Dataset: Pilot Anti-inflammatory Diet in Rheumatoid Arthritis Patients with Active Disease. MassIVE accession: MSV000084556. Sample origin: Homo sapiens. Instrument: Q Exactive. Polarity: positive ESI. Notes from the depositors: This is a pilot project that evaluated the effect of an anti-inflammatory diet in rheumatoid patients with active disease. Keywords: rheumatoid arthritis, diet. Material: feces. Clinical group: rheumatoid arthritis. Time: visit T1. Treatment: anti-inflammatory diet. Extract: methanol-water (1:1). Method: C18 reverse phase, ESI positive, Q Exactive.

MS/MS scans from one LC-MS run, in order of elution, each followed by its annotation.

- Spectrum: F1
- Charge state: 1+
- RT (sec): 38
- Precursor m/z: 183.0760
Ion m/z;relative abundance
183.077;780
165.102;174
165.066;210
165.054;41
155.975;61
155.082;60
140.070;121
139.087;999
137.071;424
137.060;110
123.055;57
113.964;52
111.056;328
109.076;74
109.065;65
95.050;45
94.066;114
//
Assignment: Ion formula C8H11N2O3+; adduct and structure open. Estimated probability 0.99.
Peak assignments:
- 94.066 = C6H8N+ (loss of C2H3NO3)
- 95.050 = C6H7O+ (loss of C2H4N2O2)
- 109.065 = C7H9O+ (loss of CH2N2O2)
- 109.076 = C6H9N2+ (loss of C2H2O3)
- 111.056 = C5H7N2O+ (loss of C3H4O2)
- 123.055 = C6H7N2O+ (loss of C2H4O2)
- 137.071 = C7H9N2O+ (loss of CH2O2)
- 139.087 = C7H11N2O+ (loss of CO2)
- 140.070 = C7H10NO2+ (loss of HNCO)
- 155.082 = C7H11N2O2+ (loss of CO)
- 165.066 = C8H9N2O2+ (loss of H2O)
- 183.077 = C8H11N2O3+ precursor

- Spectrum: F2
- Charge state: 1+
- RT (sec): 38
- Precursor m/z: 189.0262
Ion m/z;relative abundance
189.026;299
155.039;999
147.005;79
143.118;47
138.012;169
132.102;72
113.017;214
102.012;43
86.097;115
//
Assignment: Ion C5H9N4S2+, likely [M+H]+ of C5H8N4S2; structure open. Likely class: Azoles. Estimated probability 1.00.
Candidates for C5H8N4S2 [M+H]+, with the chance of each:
- 0.45 2-[4-(sulfanylmethyl)-1,3-thiazol-2-yl]guanidine, NC(N)=Nc1nc(CS)cs1
- 0.55 none of these
Peak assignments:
- 113.017 = C4H5N2S+ (loss of CH4N2S)
- 138.012 = C5H4N3S+ (loss of H5NS)
- 147.005 = C4H7N2S2+ (loss of CH2N2)
- 155.039 = C5H7N4S+ (loss of H2S)
- 189.026 = C5H9N4S2+ precursor

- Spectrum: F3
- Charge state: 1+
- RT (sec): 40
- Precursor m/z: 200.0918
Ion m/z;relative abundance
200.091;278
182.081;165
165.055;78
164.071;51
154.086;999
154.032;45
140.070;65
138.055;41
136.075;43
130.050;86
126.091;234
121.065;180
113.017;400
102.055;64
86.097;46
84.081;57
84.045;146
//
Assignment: Ion formula C9H14NO4+; adduct and structure open. Likely class: Carboxylic acids and derivatives. Estimated probability 1.00.
Peak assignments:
- 84.045 = C4H6NO+ (loss of C5H8O3)
- 84.081 = C5H10N+ (loss of C4H4O4)
- 86.097 = C5H12N+ (loss of C4H2O4)
- 102.055 = C4H8NO2+ (loss of C5H6O2)
- 121.065 = C8H9O+ (loss of CH5NO3)
- 126.091 = C7H12NO+ (loss of C2H2O3)
- 130.050 = C5H8NO3+ (loss of C4H6O)
- 136.075 = C8H10NO+ (loss of CH2O2 + H2O)
- 138.055 = C7H8NO2+ (loss of C2H6O2)
- 140.070 = C7H10NO2+ (loss of C2H4O2)
- 154.086 = C8H12NO2+ (loss of CH2O2)
- 164.071 = C9H10NO2+ (loss of 2 H2O)
- 165.055 = C9H9O3+ (loss of H2O + NH3)
- 182.081 = C9H12NO3+ (loss of H2O)
- 200.091 = C9H14NO4+ precursor

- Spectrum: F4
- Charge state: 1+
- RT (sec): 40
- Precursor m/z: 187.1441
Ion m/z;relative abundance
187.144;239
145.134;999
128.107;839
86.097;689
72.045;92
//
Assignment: C9H18N2O2, seen as [M+H]+. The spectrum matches N-(5-acetamidopentyl)acetamide, CC(=O)NCCCCCNC(C)=O (MSI level 2). Class: Organic acids and derivatives / Carboxylic acids and derivatives.
Peak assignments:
- 72.045 = C3H6NO+ (loss of C6H13NO)
- 86.097 = C5H12N+ (loss of C4H7NO2)
- 128.107 = C7H14NO+ (piece *CCCCCNC(C)=O)
- 145.134 = C7H17N2O+ (loss of C2H2O)
- 187.144 = C9H19N2O2+ precursor

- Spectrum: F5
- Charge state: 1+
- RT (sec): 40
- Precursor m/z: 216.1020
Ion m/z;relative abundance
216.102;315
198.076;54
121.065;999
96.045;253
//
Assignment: Ion C13H14NO2+, likely [M+H]+ of C13H13NO2; structure open. Likely class: Pyridines and derivatives. Estimated probability 0.78.
Candidates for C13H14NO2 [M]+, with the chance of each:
- 0.19 Oc1ccc(CC[n+]2cccc(O)c2)cc1 (in silico)
- 0.81 none of these
Peak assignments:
- 96.045 = C5H6NO+ (loss of C8H8O)
- 121.065 = C8H9O+ (loss of C5H5NO)
- 216.102 = C13H14NO2+ precursor

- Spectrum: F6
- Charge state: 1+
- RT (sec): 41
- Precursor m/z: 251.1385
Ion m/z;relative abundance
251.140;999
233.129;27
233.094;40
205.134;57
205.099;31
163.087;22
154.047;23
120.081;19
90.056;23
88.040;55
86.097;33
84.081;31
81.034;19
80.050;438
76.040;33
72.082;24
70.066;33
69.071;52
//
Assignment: Ion formula C13H19N2O3+; adduct and structure open. Estimated probability 0.99.
Candidates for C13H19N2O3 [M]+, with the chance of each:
- 0.17 O=C(O)CNC(=O)CCCCC[n+]1ccccc1 (in silico)
- 0.83 none of these
Peak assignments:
- 69.071 = C5H9+ (loss of C8H10N2O3)
- 70.066 = C4H8N+ (loss of C9H11NO3)
- 72.082 = C4H10N+ (loss of C9H9NO3)
- 76.040 = C2H6NO2+ (loss of C11H13NO)
- 80.050 = C5H6N+ (loss of C8H13NO3)
- 81.034 = C5H5O+ (loss of C8H14N2O2)
- 84.081 = C5H10N+ (loss of C8H9NO3)
- 86.097 = C5H12N+ (loss of C8H7NO3)
- 88.040 = C3H6NO2+ (loss of C10H13NO)
- 90.056 = C3H8NO2+ (loss of C10H11NO)
- 120.081 = C8H10N+ (loss of C5H9NO3)
- 163.087 = C9H11N2O+ (loss of C4H8O2)
- 205.134 = C12H17N2O+ (loss of CH2O2)
- 233.129 = C13H17N2O2+ (loss of H2O)
- 251.140 = C13H19N2O3+ precursor

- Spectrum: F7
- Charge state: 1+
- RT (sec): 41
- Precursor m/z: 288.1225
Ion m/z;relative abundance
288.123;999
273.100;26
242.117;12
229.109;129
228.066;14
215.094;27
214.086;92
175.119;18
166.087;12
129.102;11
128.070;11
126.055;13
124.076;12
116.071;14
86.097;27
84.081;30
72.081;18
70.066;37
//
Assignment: Best ion formula, uncertain: C16H18NO4+. Estimated probability 0.59.
Peak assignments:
- 70.066 = C4H8N+
- 72.081 = C4H10N+
- 84.081 = C5H10N+
- 86.097 = C5H12N+
- 116.071 = C5H10NO2+ (loss of C11H8O2)
- 124.076 = C7H10NO+ (loss of C9H8O3)
- 126.055 = C6H8NO2+ (loss of C10H10O2)
- 128.070 = C6H10NO2+ (loss of C10H8O2)
- 166.087 = C9H12NO2+ (loss of C7H6O2)
- 214.086 = C13H12NO2+ (loss of C3H6O2)
- 215.094 = C13H13NO2+•
- 228.066 = C13H10NO3+ (loss of C3H8O)
- 229.109 = C14H15NO2+•
- 242.117 = C15H16NO2+ (loss of CH2O2)
- 273.100 = C15H15NO4+•
- 288.123 = C16H18NO4+ precursor

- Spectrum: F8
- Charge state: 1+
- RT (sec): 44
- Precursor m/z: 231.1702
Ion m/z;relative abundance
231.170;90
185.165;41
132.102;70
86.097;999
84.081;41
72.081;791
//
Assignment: [M+H]+ of C11H22N2O3. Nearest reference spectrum ValylIsoleucine, CCC(C)C(NC(=O)C(N)C(C)C)C(=O)O; the fit is partial, so an isomer is as likely. The spectrum does not separate it from Leucylvaline (CC(C)CC(N)C(=O)NC(C(=O)O)C(C)C). (Organic acids and derivatives > Carboxylic acids and derivatives).
Peak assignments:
- 72.081 = C4H10N+ (loss of C7H13NO3)
- 84.081 = C5H10N+ (loss of C6H13NO3)
- 86.097 = C5H12N+ (loss of C6H11NO3)
- 132.102 = C6H14NO2+ (loss of C5H9NO)
- 185.165 = C10H21N2O+ (loss of CH2O2)
- 231.170 = C11H23N2O3+ precursor

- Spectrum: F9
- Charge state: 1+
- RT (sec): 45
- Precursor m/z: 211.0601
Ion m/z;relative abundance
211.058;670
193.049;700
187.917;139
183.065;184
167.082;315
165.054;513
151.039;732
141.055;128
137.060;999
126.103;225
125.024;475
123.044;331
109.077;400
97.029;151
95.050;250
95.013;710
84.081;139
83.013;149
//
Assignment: Unassigned.

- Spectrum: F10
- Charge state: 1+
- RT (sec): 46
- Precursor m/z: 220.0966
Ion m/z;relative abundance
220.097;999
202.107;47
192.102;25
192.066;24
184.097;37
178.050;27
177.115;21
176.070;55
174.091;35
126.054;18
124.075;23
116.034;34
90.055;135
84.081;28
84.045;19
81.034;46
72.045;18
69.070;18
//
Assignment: Ion formula C12H14NO3+; adduct and structure open. Estimated probability 0.93.
Peak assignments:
- 69.070 = C5H9+ (loss of C7H5NO3)
- 72.045 = C3H6NO+ (loss of C9H8O2)
- 81.034 = C5H5O+ (loss of C7H9NO2)
- 84.045 = C4H6NO+ (loss of C8H8O2)
- 84.081 = C5H10N+ (loss of C7H4O3)
- 90.055 = C3H8NO2+ (loss of C9H6O)
- 116.034 = C4H6NO3+ (loss of C8H8)
- 124.075 = C7H10NO+ (loss of C5H4O2)
- 126.054 = C6H8NO2+ (loss of C6H6O)
- 174.091 = C11H12NO+ (loss of CH2O2)
- 176.070 = C10H10NO2+ (loss of C2H4O)
- 178.050 = C9H8NO3+ (loss of C3H6)
- 192.066 = C10H10NO3+ (loss of C2H4)
- 192.102 = C11H14NO2+ (loss of CO)
- 220.097 = C12H14NO3+ precursor

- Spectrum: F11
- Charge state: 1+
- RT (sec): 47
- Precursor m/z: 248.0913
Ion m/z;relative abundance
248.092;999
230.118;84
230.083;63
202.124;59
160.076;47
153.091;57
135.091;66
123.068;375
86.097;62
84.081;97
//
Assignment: Best ion formula, uncertain: C13H14NO4+. Estimated probability 0.54.
Peak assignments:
- 84.081 = C5H10N+ (loss of C8H4O4)
- 123.068 = C7H9NO+•
- 160.076 = C10H10NO+ (loss of C3H4O3)
- 248.092 = C13H14NO4+ precursor

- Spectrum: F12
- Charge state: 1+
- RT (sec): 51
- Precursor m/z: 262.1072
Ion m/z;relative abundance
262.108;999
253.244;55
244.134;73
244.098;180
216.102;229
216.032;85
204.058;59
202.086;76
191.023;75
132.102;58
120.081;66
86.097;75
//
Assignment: Ion formula C14H16NO4+; adduct and structure open. Estimated probability 0.91.
Peak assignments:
- 120.081 = C8H10N+ (loss of C6H6O4)
- 202.086 = C12H12NO2+ (loss of C2H4O2)
- 216.102 = C13H14NO2+ (loss of CH2O2)
- 244.098 = C14H14NO3+ (loss of H2O)
- 262.108 = C14H16NO4+ precursor
